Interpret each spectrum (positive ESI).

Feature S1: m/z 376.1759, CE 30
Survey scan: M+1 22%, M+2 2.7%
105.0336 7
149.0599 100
Composition C20H26NO6+; not identified further. Estimated probability 0.96. RT = 56 s.
Peak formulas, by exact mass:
- m/z 105.0336 C7H5O+
- m/z 149.0599 C9H9O2+

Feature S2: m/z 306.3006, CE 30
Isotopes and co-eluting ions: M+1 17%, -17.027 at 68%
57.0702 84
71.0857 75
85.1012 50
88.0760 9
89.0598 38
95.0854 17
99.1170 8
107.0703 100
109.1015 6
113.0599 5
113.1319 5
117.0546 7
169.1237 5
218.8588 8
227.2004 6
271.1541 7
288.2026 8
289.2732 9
Ion C17H40NO3+, likely [M+NH4]+ of C17H36O3; structure open. Class: Organooxygen compounds. Estimated probability 0.95. RT = 57 s.
Ranked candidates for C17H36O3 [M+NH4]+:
- 16% 2-(2-tridecoxyethoxy)ethanol, CCCCCCCCCCCCCOCCOCCO
- 84% something else
Peak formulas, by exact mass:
- m/z 57.0702 C4H9+
- m/z 71.0857 C5H11+
- m/z 85.1012 C6H13+
- m/z 95.0854 C7H11+
- m/z 99.1170 C7H15+
- m/z 107.0703 C4H11O3+
- m/z 109.1015 C8H13+
- m/z 113.1319 C8H17+
- m/z 289.2732 C17H37O3+ (NH3 lost)

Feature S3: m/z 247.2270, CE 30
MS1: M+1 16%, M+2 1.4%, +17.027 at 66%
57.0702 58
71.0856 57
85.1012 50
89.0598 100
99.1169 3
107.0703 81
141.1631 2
Composition C14H31O3+; not identified further. Estimated probability 1.00. RT = 57 s.
Peak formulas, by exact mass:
- m/z 57.0702 C4H9+
- m/z 71.0856 C5H11+
- m/z 85.1012 C6H13+
- m/z 107.0703 C4H11O3+

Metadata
Sample origin: Arabidopsis thaliana
MS platform: Thermo Q Exactive HF hybrid Orbitrap
Sample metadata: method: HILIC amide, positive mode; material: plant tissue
Title: Arabidopsis Nit1 knockout metabolomics
Accession: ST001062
